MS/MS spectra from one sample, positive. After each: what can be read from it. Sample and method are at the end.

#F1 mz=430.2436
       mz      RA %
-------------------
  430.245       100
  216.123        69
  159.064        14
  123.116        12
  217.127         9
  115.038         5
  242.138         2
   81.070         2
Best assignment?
Likely formula C21H35NO8 ([M+H]+, ion C21H36NO8+). Confidence 0.99. Retention time: 204 s.
Peak assignments: 115.038 C5H7O3+ | 123.116 C9H15+ | 159.064 C7H11O4+ | 216.123 C10H18NO4+ | 430.245 precursor
Ranked candidates for C21H35NO8 [M+H]+: COC(=O)CCC(=O)OCCN1C(C)(C)CC(OC(=O)CCC(=O)OC)CC1(C)C (55%) | none of these (45%)

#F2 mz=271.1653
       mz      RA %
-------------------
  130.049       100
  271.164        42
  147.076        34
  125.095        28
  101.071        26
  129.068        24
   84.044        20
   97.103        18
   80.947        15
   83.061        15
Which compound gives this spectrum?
Likely formula C13H22N2O4 ([M+H]+, ion C13H23N2O4+). Confidence 0.91. Retention time: 214 s.
Peak assignments: 83.061 C4H7N2+ | 84.044 C4H6NO+ | 101.071 C4H9N2O+ | 125.095 C8H13O+ | 130.049 C5H8NO3+ | 147.076 C5H11N2O3+ | 271.164 precursor

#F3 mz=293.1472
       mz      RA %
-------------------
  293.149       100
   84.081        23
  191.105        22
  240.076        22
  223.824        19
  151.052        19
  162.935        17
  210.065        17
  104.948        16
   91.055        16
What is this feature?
No confident match or formula. Retention time: 216 s.

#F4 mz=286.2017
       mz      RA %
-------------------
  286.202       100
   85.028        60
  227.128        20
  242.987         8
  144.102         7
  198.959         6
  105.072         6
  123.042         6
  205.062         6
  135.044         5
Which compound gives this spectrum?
acylcarnitine; CAR 8:1; C15H27NO4; [M+H]+. Retention time: 223 s.
Peak assignments: 85.028 C4H5O2+ | 135.044 C8H7O2+ | 144.102 C7H14NO2+ | 227.128 C12H19O4+ loss of C3H9N | 286.202 precursor

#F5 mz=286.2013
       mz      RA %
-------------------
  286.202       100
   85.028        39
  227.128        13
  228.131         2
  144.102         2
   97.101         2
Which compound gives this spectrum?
Composition C15H28NO4+; not identified further. Confidence 1.00. Retention time: 225 s.
Peak assignments: 85.028 C4H5O2+ | 144.102 C7H14NO2+ | 227.128 C12H19O4+ loss of C3H9N | 286.202 precursor

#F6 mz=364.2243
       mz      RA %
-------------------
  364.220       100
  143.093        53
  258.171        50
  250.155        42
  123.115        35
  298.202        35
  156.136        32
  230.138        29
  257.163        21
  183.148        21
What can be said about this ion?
Unknown. Retention time: 228 s.

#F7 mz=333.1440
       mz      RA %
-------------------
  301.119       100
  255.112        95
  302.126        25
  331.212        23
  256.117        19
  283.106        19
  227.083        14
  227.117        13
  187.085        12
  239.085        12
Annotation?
Likely formula C17H20N2O5 ([M+H]+, ion C17H21N2O5+). Confidence 0.92. Retention time: 236 s.
Peak assignments: 187.085 C11H11N2O+ | 227.117 C14H15N2O+ | 255.112 C15H15N2O2+ loss of C2H6O3 | 283.106 C16H15N2O3+ loss of CH6O2 | 301.119 C16H17N2O4+ loss of CH4O | 302.126 C16H18N2O4+•

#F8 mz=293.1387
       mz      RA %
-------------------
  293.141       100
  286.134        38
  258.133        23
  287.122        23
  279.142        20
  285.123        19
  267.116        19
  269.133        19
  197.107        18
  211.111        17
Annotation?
Unknown. Retention time: 245 s.

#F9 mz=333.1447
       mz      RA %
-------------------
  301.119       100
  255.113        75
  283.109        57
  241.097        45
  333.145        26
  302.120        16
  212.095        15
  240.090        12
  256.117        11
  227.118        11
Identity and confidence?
Likely formula C17H20N2O5 ([M+H]+, ion C17H21N2O5+). Confidence 0.94. Retention time: 247 s.
Peak assignments: 227.118 C14H15N2O+ | 241.097 C14H13N2O2+ loss of C3H8O3 | 255.113 C15H15N2O2+ loss of C2H6O3 | 301.119 C16H17N2O4+ loss of CH4O | 333.145 precursor

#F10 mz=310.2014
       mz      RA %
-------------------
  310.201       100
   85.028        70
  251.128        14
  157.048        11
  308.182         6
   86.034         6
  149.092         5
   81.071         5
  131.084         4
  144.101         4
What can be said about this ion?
Level 3: CAR 10:3 | C17H27NO4 | [M+H]+. Retention time: 248 s.
Peak assignments: 81.071 C6H9+ | 85.028 C4H5O2+ | 144.101 C7H14NO2+ | 251.128 C14H19O4+ loss of C3H9N | 310.201 precursor

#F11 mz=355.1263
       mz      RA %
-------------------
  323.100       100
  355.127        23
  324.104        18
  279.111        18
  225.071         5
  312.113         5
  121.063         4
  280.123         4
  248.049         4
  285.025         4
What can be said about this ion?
Likely formula C17H20N2O5 ([M+Na]+, ion C17H20N2NaO5+). Another ion of the same compound would help confirm this. Confidence 0.90. Retention time: 248 s.
Peak assignments: 279.111 C15H16N2NaO2+ loss of C2H4O3 | 323.100 C16H16N2NaO4+ loss of CH4O | 355.127 precursor

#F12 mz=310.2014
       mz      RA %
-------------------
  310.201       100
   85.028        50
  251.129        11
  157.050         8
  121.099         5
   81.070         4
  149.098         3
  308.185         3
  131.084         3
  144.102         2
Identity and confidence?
Fragments are those of a acylcarnitine. Mass fits CAR 10:3, C17H27NO4, as [M+H]+. Retention time: 249 s.
Peak assignments: 81.070 C6H9+ | 85.028 C4H5O2+ | 144.102 C7H14NO2+ | 157.050 C7H9O4+ | 310.201 precursor

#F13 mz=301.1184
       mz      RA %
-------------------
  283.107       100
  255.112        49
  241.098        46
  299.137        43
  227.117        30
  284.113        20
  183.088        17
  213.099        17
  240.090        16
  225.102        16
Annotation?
Composition C16H17N2O4+; not identified further. Confidence 0.98. Retention time: 249 s.
Peak assignments: 183.088 C9H13NO3+• | 225.102 C14H13N2O+ loss of C2H4O3 | 227.117 C14H15N2O+ loss of C2H2O3 | 241.098 C14H13N2O2+ loss of C2H4O2 | 255.112 C15H15N2O2+ loss of CH2O2 | 283.107 C16H15N2O3+ loss of H2O

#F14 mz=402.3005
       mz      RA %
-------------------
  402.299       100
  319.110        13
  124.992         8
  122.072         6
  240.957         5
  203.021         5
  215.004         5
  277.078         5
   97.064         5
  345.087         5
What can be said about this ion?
No annotation. Retention time: 260 s.

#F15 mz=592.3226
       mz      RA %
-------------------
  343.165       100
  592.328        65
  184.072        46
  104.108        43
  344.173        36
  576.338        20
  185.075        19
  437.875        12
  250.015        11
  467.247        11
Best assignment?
No confident match or formula. Retention time: 265 s.

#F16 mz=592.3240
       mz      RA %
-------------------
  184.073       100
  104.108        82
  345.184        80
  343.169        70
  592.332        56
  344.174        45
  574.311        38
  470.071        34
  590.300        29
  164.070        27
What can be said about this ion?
Not annotated. Retention time: 271 s.

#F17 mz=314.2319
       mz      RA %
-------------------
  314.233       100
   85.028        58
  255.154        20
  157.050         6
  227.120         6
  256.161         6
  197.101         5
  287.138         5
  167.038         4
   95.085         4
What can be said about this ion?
Composition C17H32NO4+; not identified further. Confidence 0.98. Retention time: 296 s.
Peak assignments: 85.028 C4H5O2+ | 95.085 C7H11+ | 157.050 C7H9O4+ | 314.233 precursor

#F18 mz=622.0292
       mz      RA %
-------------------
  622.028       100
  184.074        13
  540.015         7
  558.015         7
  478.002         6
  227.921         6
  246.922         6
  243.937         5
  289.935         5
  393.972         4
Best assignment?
Unknown. Retention time: 296 s.

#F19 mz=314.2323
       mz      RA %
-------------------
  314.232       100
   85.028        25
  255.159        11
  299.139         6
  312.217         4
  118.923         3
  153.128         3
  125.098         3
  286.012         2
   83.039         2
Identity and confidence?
Composition C17H32NO4+; not identified further. Confidence 0.98. Retention time: 297 s.
Peak assignments: 85.028 C4H5O2+ | 255.159 C14H23O4+ loss of C3H9N | 314.232 precursor

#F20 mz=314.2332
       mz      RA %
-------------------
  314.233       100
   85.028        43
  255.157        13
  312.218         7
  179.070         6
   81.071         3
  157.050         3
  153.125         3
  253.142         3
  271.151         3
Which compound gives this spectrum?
Composition C17H32NO4+; not identified further. Confidence 0.92. Retention time: 298 s.
Peak assignments: 85.028 C4H5O2+ | 157.050 C7H9O4+ | 314.233 precursor

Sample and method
Species: Homo sapiens
Acquired on: maXis 4G
Study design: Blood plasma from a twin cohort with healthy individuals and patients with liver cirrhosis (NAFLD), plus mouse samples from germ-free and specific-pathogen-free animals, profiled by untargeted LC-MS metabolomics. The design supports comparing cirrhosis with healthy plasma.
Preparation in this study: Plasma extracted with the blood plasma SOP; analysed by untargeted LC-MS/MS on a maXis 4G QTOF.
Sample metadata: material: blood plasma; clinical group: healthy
Study: Nobel twin study blood plasma
Accession: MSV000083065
